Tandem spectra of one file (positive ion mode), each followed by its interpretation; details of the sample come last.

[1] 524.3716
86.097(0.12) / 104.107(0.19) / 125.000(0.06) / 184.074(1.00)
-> [M+H]+ of LPC 18:0, C26H54NO7P (rule-based lipid annotation). Branching and the place of the chain on the backbone are not determined. tR 6.7 min.
Peak formulas, by exact mass: m/z 86.097 C5H12N+ | m/z 104.107 C5H14NO+ | m/z 125.000 C2H6O4P+ | m/z 184.074 C5H15NO4P+

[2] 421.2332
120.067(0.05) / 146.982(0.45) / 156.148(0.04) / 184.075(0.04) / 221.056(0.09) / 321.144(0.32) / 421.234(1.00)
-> Likely formula C18H39O7P ([M+Na]+, ion C18H39NaO7P+). Class: Organic phosphoric acids and derivatives. Confidence 0.98. tR 6.5 min.
Peak formulas, by exact mass: m/z 146.982 C2H5NaO4P+ | m/z 221.056 C6H15NaO5P+ | m/z 321.144 C12H27NaO6P+ | m/z 421.234 precursor
Possible structures for C18H39O7P [M+Na]+ (probability): Tri(butoxyethyl)phosphate, CCCCOCCOP(=O)(OCCOCCCC)OCCOCCCC, p=0.17 | none of these, p=0.83

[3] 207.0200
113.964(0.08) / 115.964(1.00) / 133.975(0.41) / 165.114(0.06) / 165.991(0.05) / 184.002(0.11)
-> Unassigned. tR 8.9 min.

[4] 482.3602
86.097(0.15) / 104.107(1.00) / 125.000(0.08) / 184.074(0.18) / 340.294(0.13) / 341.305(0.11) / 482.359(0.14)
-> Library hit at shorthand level: LPC O-16:0 | C24H52NO6P | [M+H]+. Compound class: ether lysophosphatidylcholine. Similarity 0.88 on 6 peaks. tR 6.4 min.
Peak formulas, by exact mass: m/z 86.097 C5H12N+ | m/z 104.107 C5H14NO+ | m/z 125.000 C2H6O4P+ | m/z 184.074 C5H15NO4P+ | m/z 482.359 precursor

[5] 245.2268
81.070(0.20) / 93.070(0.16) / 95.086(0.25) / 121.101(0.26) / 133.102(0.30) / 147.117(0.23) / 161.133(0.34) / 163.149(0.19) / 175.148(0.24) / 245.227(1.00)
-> The ion is C18H29+. Confidence 1.00. tR 7.3 min.
Peak formulas, by exact mass: m/z 81.070 C6H9+ | m/z 93.070 C7H9+ | m/z 95.086 C7H11+ | m/z 121.101 C9H13+ | m/z 133.102 C10H13+ | m/z 147.117 C11H15+ loss of C7H14 | m/z 161.133 C12H17+ loss of C6H12 | m/z 163.149 C12H19+ loss of C6H10 | m/z 175.148 C13H19+ loss of C5H10 | m/z 245.227 precursor

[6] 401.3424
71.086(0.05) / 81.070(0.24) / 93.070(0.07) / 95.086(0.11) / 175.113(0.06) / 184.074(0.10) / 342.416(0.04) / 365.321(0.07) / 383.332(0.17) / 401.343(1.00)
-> Precursor ion composition C27H45O2+; no structure assigned. tR 8.7 min.
Peak formulas, by exact mass: m/z 71.086 C5H11+ | m/z 81.070 C6H9+ | m/z 93.070 C7H9+ | m/z 95.086 C7H11+ | m/z 175.113 C12H15O+ | m/z 365.321 C27H41+ loss of 2 H2O | m/z 383.332 C27H43O+ loss of H2O | m/z 401.343 precursor

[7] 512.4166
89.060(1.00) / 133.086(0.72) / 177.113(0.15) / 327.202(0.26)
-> Likely formula C26H54O8 ([M+NH4]+, ion C26H58NO8+). Class: Organooxygen compounds. Confidence 0.96. tR 6.9 min.
Peak formulas, by exact mass: m/z 89.060 C4H9O2+ | m/z 133.086 C6H13O3+ | m/z 177.113 C8H17O4+ | m/z 327.202 C14H31O8+
Possible structures for C26H54O8 [M+NH4]+ (probability): Dodecylheptaglycol, CCCCCCCCCCCCOCCOCCOCCOCCOCCOCCOCCO, p=0.30 | CCCCCCCCCCC(C)OCCOCCOCCOCCOCCOCCOCCO (in silico), p=0.05 | none of these, p=0.65

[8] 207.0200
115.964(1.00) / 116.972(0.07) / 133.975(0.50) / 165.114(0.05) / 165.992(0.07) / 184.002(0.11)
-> Unassigned. tR 7.9 min.

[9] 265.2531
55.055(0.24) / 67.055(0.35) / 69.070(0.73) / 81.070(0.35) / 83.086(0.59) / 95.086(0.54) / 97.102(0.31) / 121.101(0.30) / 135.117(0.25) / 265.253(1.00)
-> The ion is C18H33O+. Class: Fatty Acyls. Confidence 1.00. tR 7.7 min.
Peak formulas, by exact mass: m/z 55.055 C4H7+ | m/z 67.055 C5H7+ | m/z 69.070 C5H9+ | m/z 81.070 C6H9+ | m/z 83.086 C6H11+ | m/z 95.086 C7H11+ | m/z 97.102 C7H13+ | m/z 121.101 C9H13+ | m/z 135.117 C10H15+ | m/z 265.253 precursor

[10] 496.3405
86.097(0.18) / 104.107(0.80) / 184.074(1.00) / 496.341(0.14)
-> lysophosphatidylcholine; LPC 16:0; C24H50NO7P; [M+H]+. The spectrum gives chain length, not branching or attachment site. tR 6.7 min.
Peak formulas, by exact mass: m/z 86.097 C5H12N+ | m/z 104.107 C5H14NO+ | m/z 184.074 C5H15NO4P+ | m/z 496.341 precursor

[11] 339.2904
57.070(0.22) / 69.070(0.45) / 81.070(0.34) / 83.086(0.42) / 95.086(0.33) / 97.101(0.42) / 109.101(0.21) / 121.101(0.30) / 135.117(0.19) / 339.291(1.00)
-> Likely formula C21H40O4 ([M+H-H2O]+, ion C21H39O3+). Class: Glycerolipids. Confidence 0.97. tR 7.7 min.
Peak formulas, by exact mass: m/z 57.070 C4H9+ | m/z 69.070 C5H9+ | m/z 81.070 C6H9+ | m/z 83.086 C6H11+ | m/z 95.086 C7H11+ | m/z 97.101 C7H13+ | m/z 109.101 C8H13+ | m/z 121.101 C9H13+ | m/z 135.117 C10H15+ | m/z 339.291 precursor

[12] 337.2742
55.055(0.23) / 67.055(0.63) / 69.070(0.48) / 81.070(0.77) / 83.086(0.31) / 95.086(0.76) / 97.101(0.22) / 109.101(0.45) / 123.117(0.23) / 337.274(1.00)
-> The ion is C21H37O3+. Confidence 1.00. tR 7.2 min.
Peak formulas, by exact mass: m/z 55.055 C4H7+ | m/z 67.055 C5H7+ | m/z 69.070 C5H9+ | m/z 81.070 C6H9+ | m/z 83.086 C6H11+ | m/z 95.086 C7H11+ | m/z 97.101 C7H13+ | m/z 109.101 C8H13+ | m/z 123.117 C9H15+ | m/z 337.274 precursor

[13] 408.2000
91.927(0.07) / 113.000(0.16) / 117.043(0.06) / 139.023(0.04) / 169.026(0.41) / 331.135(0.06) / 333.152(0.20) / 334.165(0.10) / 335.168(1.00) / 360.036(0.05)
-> Unassigned. tR 7.3 min.

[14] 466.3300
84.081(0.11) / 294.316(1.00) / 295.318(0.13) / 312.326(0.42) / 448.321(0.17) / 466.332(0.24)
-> Likely formula C23H48NO6P ([M+H]+, ion C23H49NO6P+). Class: Glycerophospholipids. Confidence 0.97. tR 6.9 min.
Peak formulas, by exact mass: m/z 84.081 C5H10N+ | m/z 294.316 C20H40N+ | m/z 312.326 C20H42NO+ | m/z 448.321 C23H47NO5P+ loss of H2O | m/z 466.332 precursor
Possible structures for C23H48NO6P [M+H]+ (probability): CCCCCCCCC=CCCCCCCCCNCCOP(=O)(O)OCC(O)CO (in silico), p=0.09 | none of these, p=0.91

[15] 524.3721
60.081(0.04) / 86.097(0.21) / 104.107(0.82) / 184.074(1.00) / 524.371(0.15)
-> lysophosphatidylcholine; LPC 18:0; C26H54NO7P; [M+H]+. tR 7.2 min.
Peak formulas, by exact mass: m/z 60.081 C3H10N+ | m/z 86.097 C5H12N+ | m/z 104.107 C5H14NO+ | m/z 184.074 C5H15NO4P+ | m/z 524.371 precursor

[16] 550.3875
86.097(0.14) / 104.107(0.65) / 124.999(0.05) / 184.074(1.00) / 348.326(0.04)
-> Lipid: LPC 20:1 (C28H56NO7P, [M+H]+). The chain is known only by its carbons and double bonds. tR 6.9 min.
Peak formulas, by exact mass: m/z 86.097 C5H12N+ | m/z 104.107 C5H14NO+ | m/z 124.999 C2H6O4P+ | m/z 184.074 C5H15NO4P+ | m/z 348.326 C23H42NO+

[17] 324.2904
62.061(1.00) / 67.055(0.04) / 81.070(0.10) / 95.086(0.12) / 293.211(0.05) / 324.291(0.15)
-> NAE 18:2, C20H37NO2, [M+H]+; N-acylethanolamine by its class-specific fragments. Double-bond position and branching are not determined. tR 6.9 min.
Peak formulas, by exact mass: m/z 62.061 C2H8NO+ | m/z 67.055 C5H7+ | m/z 81.070 C6H9+ | m/z 95.086 C7H11+ | m/z 324.291 precursor

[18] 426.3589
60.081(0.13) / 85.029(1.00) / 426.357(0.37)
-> The ion is C25H48NO4+. Class: Fatty Acyls. Confidence 1.00. tR 6.5 min.
Peak formulas, by exact mass: m/z 60.081 C3H10N+ | m/z 85.029 C4H5O2+ | m/z 426.357 precursor

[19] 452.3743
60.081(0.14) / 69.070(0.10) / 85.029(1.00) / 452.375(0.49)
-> The ion is C27H50NO4+. Class: Fatty Acyls. Confidence 0.98. tR 6.8 min.
Peak formulas, by exact mass: m/z 60.081 C3H10N+ | m/z 69.070 C5H9+ | m/z 85.029 C4H5O2+ | m/z 452.375 precursor

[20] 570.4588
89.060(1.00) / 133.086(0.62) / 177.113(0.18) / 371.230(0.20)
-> Likely formula C29H60O9 ([M+NH4]+, ion C29H64NO9+). Class: Organooxygen compounds. Confidence 0.96. tR 7.3 min.
Peak formulas, by exact mass: m/z 89.060 C4H9O2+ | m/z 133.086 C6H13O3+ | m/z 177.113 C8H17O4+ | m/z 371.230 C16H35O9+
Possible structures for C29H60O9 [M+NH4]+ (probability): CCCCCCCCCCCC(C)OCCOCCOCCOCCOCCOCCOCCOCCO, p=0.26 | CCCCCCCCCCCCCOCCOCCOCCOCCOCCOCCOCCOCCO, p=0.14 | CCCCCCCCCCC(CC)OCCOCCOCCOCCOCCOCCOCCOCCO (in silico), p=0.04 | CCCCCCC(CCCCCC)OCCOCCOCCOCCOCCOCCOCCOCCO (in silico), p=0.03 | none of these, p=0.53

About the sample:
Organism or sample type: Mus musculus
Instrument: Q Exactive
Sample: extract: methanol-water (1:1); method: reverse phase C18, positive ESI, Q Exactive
Project: ABX 3D Mouse Plates 1-16
